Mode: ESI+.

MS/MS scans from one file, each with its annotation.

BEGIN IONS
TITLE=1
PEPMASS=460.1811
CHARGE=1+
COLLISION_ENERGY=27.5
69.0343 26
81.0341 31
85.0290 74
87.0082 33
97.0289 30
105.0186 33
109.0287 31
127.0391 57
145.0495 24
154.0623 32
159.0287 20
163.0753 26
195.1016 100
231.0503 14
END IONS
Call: Likely formula C20H26O11 ([M+NH4]+, ion C20H30NO11+).
Peaks:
m/z 231.0503 C9H11O7+
m/z 195.1016 C11H15O3+
m/z 163.0753 C10H11O2+
m/z 159.0287 C6H7O5+
m/z 154.0623 C8H10O3+•
m/z 145.0495 C6H9O4+
m/z 127.0391 C6H7O3+
m/z 109.0287 C6H5O2+
m/z 105.0186 C3H5O4+
m/z 97.0289 C5H5O2+
m/z 87.0082 C3H3O3+
m/z 85.0290 C4H5O2+
m/z 81.0341 C5H5O+
m/z 69.0343 C4H5O+
Structure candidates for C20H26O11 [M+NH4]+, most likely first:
C=CCc1cc(OC)c(OC2OC(COC(=O)CC(=O)O)C(O)C(O)C2O)c(OC)c1 (in silico), p=0.11
not listed, p=0.89

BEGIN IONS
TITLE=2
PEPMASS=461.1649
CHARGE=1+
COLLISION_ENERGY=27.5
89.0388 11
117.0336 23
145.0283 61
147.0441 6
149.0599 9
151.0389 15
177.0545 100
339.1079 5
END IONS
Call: Likely formula C20H28O12 ([M+H]+, ion C20H29O12+).
Peaks:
m/z 339.1079 C16H19O8+ loss of C4H10O4
m/z 177.0545 C10H9O3+
m/z 151.0389 C8H7O3+
m/z 149.0599 C9H9O2+
m/z 147.0441 C9H7O2+
m/z 145.0283 C9H5O2+
m/z 117.0336 C8H5O+
m/z 89.0388 C7H5+
Structure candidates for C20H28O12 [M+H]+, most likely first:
COc1cc(C=CC(=O)OCC2OC(OCC(O)C(O)CO)C(O)C(O)C2O)ccc1O (in silico), p=0.23
not listed, p=0.77

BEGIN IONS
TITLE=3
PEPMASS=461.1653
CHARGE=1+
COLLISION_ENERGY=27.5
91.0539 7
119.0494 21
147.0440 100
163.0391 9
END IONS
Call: Likely formula C20H28O12 ([M+H]+, ion C20H29O12+). Class: Fatty Acyls.
Peaks:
m/z 163.0391 C9H7O3+
m/z 147.0440 C9H7O2+
m/z 119.0494 C8H7O+
m/z 91.0539 C7H7+
Structure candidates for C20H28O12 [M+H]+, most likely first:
O=C(C=Cc1ccc(O)cc1)OCC1OC(OCC(O)C(O)C(O)CO)C(O)C(O)C1O (in silico), p=0.21
not listed, p=0.79

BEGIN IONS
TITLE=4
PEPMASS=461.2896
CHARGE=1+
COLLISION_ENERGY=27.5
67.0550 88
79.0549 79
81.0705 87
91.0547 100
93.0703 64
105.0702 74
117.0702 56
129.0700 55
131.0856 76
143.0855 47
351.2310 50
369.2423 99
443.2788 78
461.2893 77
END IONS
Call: Ion formula C27H41O6+; adduct and structure open.
Peaks:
m/z 461.2893 C27H41O6+ (precursor)
m/z 443.2788 C27H39O5+ loss of H2O
m/z 369.2423 C24H33O3+ loss of C3H8O3
m/z 143.0855 C11H11+
m/z 131.0856 C10H11+
m/z 129.0700 C10H9+
m/z 117.0702 C9H9+
m/z 105.0702 C8H9+
m/z 93.0703 C7H9+
m/z 91.0547 C7H7+
m/z 81.0705 C6H9+
m/z 79.0549 C6H7+
m/z 67.0550 C5H7+

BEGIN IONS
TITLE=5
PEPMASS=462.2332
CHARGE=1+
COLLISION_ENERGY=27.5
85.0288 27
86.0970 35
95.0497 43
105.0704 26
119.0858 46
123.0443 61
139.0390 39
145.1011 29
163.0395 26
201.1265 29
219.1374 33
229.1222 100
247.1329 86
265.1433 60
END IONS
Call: Ion formula C21H36NO10+; adduct and structure open.
Peaks:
m/z 265.1433 C15H21O4+ loss of C6H15NO6
m/z 247.1329 C15H19O3+
m/z 229.1222 C15H17O2+
m/z 219.1374 C14H19O2+
m/z 163.0395 C9H7O3+
m/z 145.1011 C11H13+
m/z 139.0390 C7H7O3+
m/z 123.0443 C7H7O2+
m/z 119.0858 C9H11+
m/z 105.0704 C8H9+
m/z 95.0497 C6H7O+
m/z 85.0288 C4H5O2+

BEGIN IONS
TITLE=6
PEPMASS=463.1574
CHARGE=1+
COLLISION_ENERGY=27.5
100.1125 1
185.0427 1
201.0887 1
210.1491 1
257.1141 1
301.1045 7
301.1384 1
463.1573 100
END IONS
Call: Ion formula C21H28NaO10+; adduct and structure open.
Peaks:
m/z 463.1573 C21H28NaO10+ (precursor)
m/z 301.1045 C15H18NaO5+ loss of C6H10O5
m/z 201.0887 C11H14NaO2+
m/z 185.0427 C6H10NaO5+

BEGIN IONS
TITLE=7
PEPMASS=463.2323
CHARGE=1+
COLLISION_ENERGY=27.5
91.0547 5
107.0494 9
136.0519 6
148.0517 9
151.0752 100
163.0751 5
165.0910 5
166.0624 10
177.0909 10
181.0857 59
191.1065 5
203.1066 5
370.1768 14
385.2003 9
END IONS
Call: Likely formula C25H34O8 ([M+H]+, ion C25H35O8+).
Peaks:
m/z 385.2003 C23H29O5+ loss of C2H6O3
m/z 370.1768 C22H26O5+•
m/z 203.1066 C13H15O2+
m/z 191.1065 C12H15O2+
m/z 181.0857 C10H13O3+
m/z 177.0909 C11H13O2+
m/z 166.0624 C9H10O3+•
m/z 165.0910 C10H13O2+
m/z 163.0751 C10H11O2+
m/z 151.0752 C9H11O2+
m/z 107.0494 C7H7O+
m/z 91.0547 C7H7+

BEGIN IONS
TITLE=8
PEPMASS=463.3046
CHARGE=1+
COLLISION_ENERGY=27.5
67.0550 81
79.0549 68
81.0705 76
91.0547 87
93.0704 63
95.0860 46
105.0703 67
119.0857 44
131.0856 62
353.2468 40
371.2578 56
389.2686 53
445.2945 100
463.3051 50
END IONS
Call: Ion formula C27H43O6+; adduct and structure open.
Peaks:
m/z 463.3051 C27H43O6+ (precursor)
m/z 445.2945 C27H41O5+ loss of H2O
m/z 389.2686 C24H37O4+ loss of C3H6O2
m/z 371.2578 C24H35O3+ loss of C3H8O3
m/z 131.0856 C10H11+
m/z 119.0857 C9H11+
m/z 105.0703 C8H9+
m/z 95.0860 C7H11+
m/z 93.0704 C7H9+
m/z 91.0547 C7H7+
m/z 81.0705 C6H9+
m/z 79.0549 C6H7+
m/z 67.0550 C5H7+
